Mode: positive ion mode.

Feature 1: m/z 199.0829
98.9841 = 4.87, 100.0756 = 8.64 C5H10NO+, 124.0507 = 4.63 C5H6N3O+, 126.0551 = 100.00 C6H8NO2+, 157.0720 = 32.47 C5H9N4O2+, 171.0876 = 5.34 C6H11N4O2+, 181.0721 = 77.69 C7H9N4O2+, 181.0972 = 4.66, 182.0757 = 5.16, 182.0927 = 8.20
Best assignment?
Ion C7H11N4O3+, likely [M+H]+ of C7H10N4O3; structure open. Eluted at 0.3 min.
Chance of each structure for C7H10N4O3 [M+H]+: 34% 5-Acetylamino-6-amino-3-methyluracil, CC(=O)Nc1c(N)[nH]c(=O)n(C)c1=O | 5% 6-Amino-5-formamido-1,3-dimethyluracil, Cn1c(N)c(NC=O)c(=O)n(C)c1=O | 61% none of these

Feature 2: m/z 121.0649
56.9652 = 14.67, 61.0400 = 9.65, 70.0129 = 21.48, 79.0180 = 100.00 C5H3O+, 84.9598 = 4.10, 88.0231 = 37.67, 91.0542 = 11.65 C7H7+, 93.0698 = 16.20 C7H9+, 95.0491 = 8.99 C6H7O+, 97.0075 = 7.93, 103.0543 = 12.41 C8H7+, 105.0335 = 4.06 C7H5O+, 107.0730 = 5.55, 121.0649 = 48.02 C8H9O+ precursor
Identity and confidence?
The ion is C8H9O+. Eluted at 0.4 min.

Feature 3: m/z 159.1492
60.0812 = 7.31, 72.0810 = 4.21 C4H10N+ from *CCCCN, 72.9374 = 8.15, 86.0601 = 10.96 C4H8NO+ from *CNC(=O)CC, 86.0965 = 100.00 C5H12N+ from *CCCCCN, 87.0998 = 4.60, 90.9477 = 5.49, 101.0598 = 12.26, 103.1230 = 4.42 C5H15N2+ from *NCCCCCN, 113.9638 = 53.08, 128.9510 = 4.43, 131.9745 = 15.64, 142.0865 = 10.99, 142.1228 = 58.06 C8H16NO+, 143.1261 = 5.66, 159.1492 = 49.80 C8H19N2O+ precursor
Annotation?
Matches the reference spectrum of C3:0 Cadaverine. Formula C8H18N2O, ion [M+H]+, structure CCC(=O)NCCCCCN. Eluted at 0.3 min.

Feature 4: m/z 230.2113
72.0810 = 19.73 C4H10N+, 84.0808 = 3.00 C5H10N+, 85.0649 = 3.32 C5H9O+, 86.0964 = 18.64 C5H12N+, 90.0913 = 29.30 C4H12NO+, 123.1168 = 2.62 C9H15+, 130.1228 = 51.46 C7H16NO+, 131.1262 = 4.16, 132.1020 = 2.28, 230.2113 = 100.00 C13H28NO2+ precursor
Identity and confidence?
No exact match. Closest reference: 4-Hydroxy-1-(2-hydroxyethyl)-2,2,6,6-tetramethylpiperidine, CC1(C)CC(O)CC(C)(C)N1CCO ([M+H]+ 202.1802), shifted by +28.0313 (+C2H4). That gives C13H27NO2 ([M+H]+). The link is tentative. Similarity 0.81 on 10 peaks. Eluted at 0.8 min.

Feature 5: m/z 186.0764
112.0757 = 22.16 C6H10NO+, 140.0708 = 100.00 C7H10NO2+, 141.0741 = 7.19, 163.9401 = 4.19, 170.0811 = 6.28, 186.0763 = 12.12 C8H12NO4+ precursor
Best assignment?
The ion is C8H12NO4+. Eluted at 0.4 min.
Chance of each structure for C8H11NO4 [M+H]+: 23% 1-(2-oxopropanoyl)pyrrolidine-2-carboxylic acid, CC(=O)C(=O)N1CCCC1C(=O)O | 77% none of these

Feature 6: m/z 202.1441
86.0964 = 4.01 C5H12N+, 97.0285 = 16.03 C5H5O2+, 98.0601 = 75.88 C5H8NO+, 99.0633 = 3.90, 109.0649 = 3.12 C7H9O+, 111.0806 = 3.27 C7H11O+, 112.0757 = 3.23 C6H10NO+, 124.0759 = 3.99 C7H10NO+, 132.9696 = 3.60, 144.1022 = 4.74 C7H14NO2+, 156.1017 = 5.65 C8H14NO2+, 156.1382 = 3.86 C9H18NO+, 158.1176 = 6.96 C8H16NO2+, 166.1225 = 3.75 C10H16NO+, 169.0858 = 3.26, 184.0973 = 11.55, 184.1335 = 27.39 C10H18NO2+, 185.1367 = 4.11, 186.0918 = 6.33, 202.1441 = 100.00 C10H20NO3+ precursor
Which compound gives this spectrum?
Ion C10H20NO3+, likely [M+H]+ of C10H19NO3; structure open. Eluted at 0.5 min.

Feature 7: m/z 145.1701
72.0810 = 4.73 C4H10N+, 100.1120 = 100.00 C6H14N+, 101.1155 = 8.04, 121.9663 = 11.64, 122.0193 = 22.29, 123.9645 = 4.30
What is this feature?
Ion C8H21N2+, likely [M+H]+ of C8H20N2; structure open. Likely class: Organonitrogen compounds. Eluted at 0.1 min.
Chance of each structure for C8H20N2 [M+H]+: 17% N,N'-diethylbutane-1,4-diamine, CCNCCCCNCC | 83% none of these

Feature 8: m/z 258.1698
53.0475 = 3.53, 58.0656 = 85.69 C3H8N+, 59.0689 = 4.25, 74.9926 = 3.62, 81.0700 = 7.93 C6H9+, 84.0808 = 5.85 C5H10N+, 87.0188 = 3.98, 123.1170 = 28.76 C9H15+, 140.1432 = 6.55 C9H18N+, 143.1219 = 4.51, 152.0567 = 5.96, 247.7487 = 4.25, 258.1699 = 100.00 C13H24NO4+ precursor
Annotation?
Ion C13H24NO4+, likely [M+H]+ of C13H23NO4; structure open. Eluted at 0.9 min.
Chance of each structure for C13H23NO4 [M+H]+: 39% 4-oxo-4-(2,2,6,6-tetramethylpiperidin-4-yl)oxybutanoic acid, CC1(C)CC(OC(=O)CCC(=O)O)CC(C)(C)N1 | 7% COC(=O)CC(=O)OC1CC(C)(C)NC(C)(C)C1 | 54% none of these

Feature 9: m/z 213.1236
70.0654 = 10.79 C4H8N+, 72.0810 = 13.73 C4H10N+, 86.0964 = 42.24 C5H12N+, 88.0757 = 30.88 C4H10NO+, 89.0597 = 84.33 C4H9O2+, 90.0631 = 13.83, 102.0549 = 15.93 C4H8NO2+, 116.0707 = 13.05 C5H10NO2+, 123.0804 = 8.55 C8H11O+, 133.0762 = 8.51 C8H9N2+, 133.0859 = 31.67 C6H13O3+, 167.0817 = 15.92 C8H11N2O2+, 167.1291 = 8.91, 170.0799 = 15.70, 172.9773 = 8.08, 177.1024 = 43.82 C10H13N2O+, 177.1098 = 8.04, 185.1034 = 50.15, 195.1132 = 82.76 C10H15N2O2+, 195.1232 = 53.81, 196.1264 = 9.93, 213.1235 = 100.00 C10H17N2O3+ precursor
What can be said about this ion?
Ion C10H17N2O3+, likely [M+H]+ of C10H16N2O3; structure open. Eluted at 0.6 min.
Chance of each structure for C10H16N2O3 [M+H]+: 13% OCCc1cnc(CCO)c(CCO)n1 (in silico) | 87% none of these

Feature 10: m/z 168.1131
73.0650 = 4.16, 84.9598 = 6.38, 95.0603 = 100.00 C5H7N2+, 96.0443 = 20.57 C5H6NO+, 96.0636 = 5.00, 99.0553 = 8.01, 109.0649 = 4.92, 109.0761 = 34.18 C6H9N2+, 110.0600 = 4.71 C6H8NO+, 112.0869 = 33.74 C5H10N3+, 130.9820 = 6.79, 144.9976 = 16.47, 150.0550 = 14.54, 150.1026 = 24.26 C8H12N3+, 151.0866 = 14.60 C8H11N2O+, 152.0707 = 8.03, 168.1131 = 72.61 C8H14N3O+ precursor
What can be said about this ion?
[M+H]+ of C8H13N3O; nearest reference CCC(=O)NCCc1c[nH]cn1, or a close isomer. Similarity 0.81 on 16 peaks. Eluted at 0.3 min.

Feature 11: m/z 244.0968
69.9155 = 1.02, 80.9275 = 0.89, 98.0601 = 2.25 C5H8NO+, 98.0964 = 6.47, 98.9672 = 1.03, 102.0913 = 2.12, 108.0444 = 9.16 C6H6NO+, 119.0858 = 1.35 C9H11+, 122.0602 = 3.22 C7H8NO+, 123.0442 = 11.93 C7H7O2+, 126.0551 = 4.38 C6H8NO2+, 160.1464 = 1.22, 171.7863 = 1.05, 182.0809 = 1.05, 200.0917 = 1.43, 221.9308 = 2.35, 244.0967 = 100.00 C14H14NO3+ precursor
Annotation?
The ion is C14H14NO3+. Eluted at 0.6 min.

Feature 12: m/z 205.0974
90.9766 = 11.22, 105.9351 = 4.38, 109.0649 = 6.90, 116.0528 = 4.85, 118.0653 = 5.91 C8H8N+, 128.9509 = 5.82, 132.0810 = 5.17 C9H10N+, 144.0811 = 17.64 C10H10N+, 146.0602 = 79.35 C9H8NO+, 147.0635 = 8.94, 159.0918 = 11.47 C10H11N2+, 163.9403 = 4.76, 169.0862 = 5.52, 170.0599 = 7.66 C11H8NO+, 188.0708 = 100.00 C11H10NO2+, 189.0746 = 11.33
What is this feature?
[M+H]+ of C11H12N2O2. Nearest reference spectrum Tryptophan, NC(Cc1c[nH]c2ccccc12)C(=O)O; the fit is partial, so an isomer is as likely. The isomer O=C(O)CNCc1c[nH]c2ccccc12 fits about as well. Compound class: Organoheterocyclic compounds / Indoles and derivatives. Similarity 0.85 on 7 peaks. Eluted at 1.0 min.

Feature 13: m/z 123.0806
56.9652 = 18.04, 70.0129 = 27.05, 79.0180 = 100.00 C5H3O+, 88.0232 = 33.37, 95.0490 = 4.79 C6H7O+, 100.0243 = 5.75, 123.0805 = 90.72 C8H11O+ precursor
Annotation?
Ion C8H11O+, likely [M+H]+ of C8H10O; structure open. Eluted at 1.1 min.

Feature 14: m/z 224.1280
113.9638 = 14.39, 121.0288 = 6.05 C7H5O2+, 121.0652 = 4.08 C8H9O+, 123.0441 = 10.41 C7H7O2+, 137.9643 = 9.67, 141.9588 = 20.96, 155.9748 = 14.38, 156.9830 = 8.40, 159.9692 = 9.70, 160.1119 = 9.42 C11H14N+, 161.0600 = 7.50 C10H9O2+, 165.0547 = 100.00 C9H9O3+, 166.0580 = 11.48, 174.9935 = 4.51, 177.9564 = 13.38, 178.1229 = 7.39 C11H16NO+, 189.0915 = 6.45 C12H13O2+, 200.9728 = 14.27, 224.1280 = 25.49 C12H18NO3+ precursor
What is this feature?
The ion is C12H18NO3+. Eluted at 0.8 min.

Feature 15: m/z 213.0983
70.0654 = 4.63 C4H8N+, 72.0810 = 6.72 C4H10N+, 86.0965 = 9.31 C5H12N+, 88.0757 = 11.79 C4H10NO+, 102.0551 = 6.01 C4H8NO2+, 116.0708 = 4.09 C5H10NO2+, 139.0730 = 6.27, 167.0815 = 6.02, 168.0653 = 4.17, 170.0800 = 32.40 C6H10N4O2+•, 177.1024 = 9.54, 185.1036 = 100.00 C7H13N4O2+, 186.1069 = 6.56, 195.1133 = 25.68, 196.0973 = 6.82
Which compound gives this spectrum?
Ion C8H13N4O3+, likely [M+H]+ of C8H12N4O3; structure open. Likely class: Diazines. Eluted at 0.5 min.
Chance of each structure for C8H12N4O3 [M+H]+: 42% CN(C=O)c1c(N)n(C)c(=O)n(C)c1=O | 3% COc1nc(N)nc(OC)c1N(C)C=O (in silico) | 55% none of these

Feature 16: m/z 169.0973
81.0337 = 4.93 C5H5O+, 83.0604 = 4.24 C4H7N2+, 95.0491 = 4.10 C6H7O+, 95.0603 = 6.03 C5H7N2+, 100.1120 = 6.27, 107.0492 = 30.98 C7H7O+, 108.0525 = 5.58, 109.0649 = 8.36 C7H9O+, 109.0761 = 33.20 C6H9N2+, 111.0441 = 4.18 C6H7O2+, 111.0554 = 3.65 C5H7N2O+, 114.0550 = 4.11 C5H8NO2+, 123.0794 = 6.16, 123.0918 = 6.74 C7H11N2+, 124.0872 = 4.20, 125.1075 = 4.46 C7H13N2+, 126.9556 = 4.21, 151.0867 = 55.03 C8H11N2O+, 152.0708 = 6.44 C8H10NO2+, 152.0901 = 6.06, 152.1071 = 4.49, 169.0972 = 100.00 C8H13N2O2+ precursor
Identity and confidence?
The ion is C8H13N2O2+. Eluted at 0.4 min.

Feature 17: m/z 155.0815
95.0603 = 66.89 C5H7N2+, 96.0443 = 4.11 C5H6NO+, 96.0636 = 5.00, 109.0761 = 8.59 C6H9N2+, 110.0713 = 6.01, 112.0869 = 9.39, 113.9638 = 4.53, 136.0872 = 5.83, 137.0712 = 100.00 C7H9N2O+, 138.0744 = 8.86, 155.0815 = 78.27 C7H11N2O2+ precursor
Best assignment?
The ion is C7H11N2O2+. Possibly formed in the source. Eluted at 0.3 min.

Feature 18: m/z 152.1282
59.0496 = 100.00 C3H7O+, 60.0529 = 4.17, 100.0244 = 5.38, 102.0219 = 5.62, 117.0911 = 6.99 C6H13O2+, 128.0195 = 10.07, 129.0197 = 6.49, 130.0170 = 11.30
Which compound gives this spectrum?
Ion C6H18NO3+, likely [M+NH4]+ of C6H14O3; structure open. Likely class: Organooxygen compounds. Eluted at 0.7 min.
Chance of each structure for C6H14O3 [M+NH4]+: 11% poly(propylene glycol) macromolecule, CC(O)COC(C)CO | 7% 1,1'-oxydi-2-propanol, CC(O)COCC(C)O | 82% none of these

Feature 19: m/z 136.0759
55.0183 = 13.00 C3H3O+, 65.0059 = 7.54, 73.0286 = 18.14, 91.0542 = 62.26 C7H7+, 92.0575 = 4.72, 95.0603 = 4.00, 109.0650 = 2.74 C7H9O+, 110.0601 = 2.88 C6H8NO+, 119.0162 = 7.54, 119.0493 = 41.04 C8H7O+, 120.0527 = 4.00, 121.0649 = 13.49, 128.9510 = 6.32, 136.0760 = 100.00 C8H10NO+ precursor
Which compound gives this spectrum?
The ion is C8H10NO+. Possibly formed in the source. Eluted at 0.3 min.

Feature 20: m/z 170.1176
72.0446 = 13.54 C3H6NO+, 88.9526 = 5.80, 89.0709 = 9.50, 93.0698 = 9.36 C7H9+, 100.1120 = 47.71 C6H14N+, 107.9505 = 5.84, 109.1012 = 4.33 C8H13+, 110.0965 = 9.67 C7H12N+, 111.0441 = 4.30 C6H7O2+, 111.0805 = 25.00 C7H11O+, 112.0756 = 5.76 C6H10NO+, 124.0758 = 5.15 C7H10NO+, 125.0963 = 13.49 C8H13O+, 128.1072 = 5.36 C7H14NO+, 130.9666 = 17.07, 142.1467 = 5.69, 148.9770 = 18.84, 152.1071 = 14.61 C9H14NO+, 153.0660 = 7.79, 153.0910 = 37.04 C9H13O2+, 154.0942 = 4.50, 170.1175 = 100.00 C9H16NO2+ precursor
What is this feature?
The ion is C9H16NO2+. Eluted at 0.5 min.

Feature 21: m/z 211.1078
81.0336 = 14.60 C5H5O+, 89.0597 = 100.00 C4H9O2+, 105.0335 = 13.23 C7H5O+, 110.0601 = 14.86 C6H8NO+, 127.0867 = 10.00 C6H11N2O+, 133.0861 = 51.22 C6H13O3+, 140.0708 = 18.88 C7H10NO2+, 147.0917 = 15.99 C9H11N2+, 149.0597 = 17.22 C9H9O2+, 163.0863 = 19.70 C9H11N2O+, 165.1024 = 15.94 C9H13N2O+, 169.0972 = 11.66 C8H13N2O2+, 170.0802 = 10.27, 175.0868 = 22.69 C10H11N2O+, 185.1037 = 23.23, 193.0975 = 58.54 C10H13N2O2+, 193.1082 = 20.23, 193.1338 = 12.49, 194.0816 = 9.69 C10H12NO3+, 195.1135 = 15.87, 195.1231 = 66.55, 211.1077 = 73.34 C10H15N2O3+ precursor
Which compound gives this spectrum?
The ion is C10H15N2O3+. Eluted at 0.6 min.

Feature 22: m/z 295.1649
71.0493 = 5.98 C4H7O+, 80.9480 = 7.03, 84.0808 = 42.07 C5H10N+, 84.8976 = 3.99, 85.0841 = 3.85, 86.0965 = 7.64 C5H12N+, 88.0755 = 3.73 C4H10NO+, 90.9766 = 21.81, 96.0443 = 12.60 C5H6NO+, 102.0914 = 3.71 C5H12NO+, 107.9710 = 3.44, 108.0097 = 3.48, 113.0595 = 3.82 C6H9O2+, 125.8511 = 3.53, 130.0865 = 47.92 C6H12NO2+, 133.8574 = 3.41, 138.1282 = 4.70 C9H16N+, 154.9941 = 3.59, 200.1284 = 6.49 C10H18NO3+, 206.2133 = 4.31, 232.9233 = 5.53, 295.1649 = 100.00 C15H23N2O4+ precursor
Identity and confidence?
The ion is C15H23N2O4+. Likely class: Carboxylic acids and derivatives. Eluted at 0.7 min.

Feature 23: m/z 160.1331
55.0547 = 8.54 C4H7+, 60.0812 = 26.71 C3H10N+, 83.0492 = 3.49 C5H7O+, 101.0597 = 38.21 C5H9O2+, 102.0631 = 2.47, 113.9638 = 5.54, 114.0914 = 2.42 C6H12NO+, 160.1331 = 100.00 C8H18NO2+ precursor
Best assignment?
The ion is C8H18NO2+. Eluted at 0.3 min.

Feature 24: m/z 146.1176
55.0547 = 15.71 C4H7+, 60.0812 = 3.23 C3H10N+, 83.0492 = 6.59 C5H7O+, 84.0808 = 13.87 C5H10N+, 86.0964 = 3.89 C5H12N+, 87.0440 = 5.86 C4H7O2+, 101.0597 = 58.15 C5H9O2+, 102.0630 = 3.38, 128.1071 = 21.24 C7H14NO+, 146.1176 = 100.00 C7H16NO2+ precursor
What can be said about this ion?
The ion is C7H16NO2+. Eluted at 0.3 min.

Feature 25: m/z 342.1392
69.0337 = 21.06 C4H5O+, 81.0336 = 30.52 C5H5O+, 85.0284 = 52.98 C4H5O2+, 97.0284 = 96.58 C5H5O2+, 99.0440 = 38.28 C5H7O2+, 109.0284 = 33.69 C6H5O2+, 111.0441 = 56.79 C6H7O2+, 117.0546 = 35.47 C5H9O3+, 127.0390 = 100.00 C6H7O3+, 139.0392 = 23.38 C7H7O3+, 145.0496 = 46.39 C6H9O4+, 151.0390 = 28.42 C8H7O3+, 177.0547 = 44.17 C10H9O3+, 181.0496 = 20.54 C9H9O4+, 195.0655 = 31.42 C10H11O4+, 199.0603 = 16.03 C9H11O5+, 223.0599 = 34.57 C11H11O5+, 241.0704 = 28.49 C11H13O6+, 253.0704 = 33.13 C12H13O6+, 271.0809 = 64.89 C12H15O7+, 289.0915 = 63.28 C12H17O8+, 307.1020 = 28.61 C12H19O9+
Best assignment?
Ion C12H24NO10+, likely [M+NH4]+ of C12H20O10; structure open. Eluted at 0.3 min.

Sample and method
Sample origin: Homo sapiens
Mass spectrometer: Q Exactive
Study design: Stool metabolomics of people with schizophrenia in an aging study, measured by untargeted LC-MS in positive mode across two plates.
Method: positive mode, Q Exactive
Clinical group: schizophrenia
Material: stool
Study: Schizophrenia and aging study
Keywords: Metabolomics, Stool, LC/MS
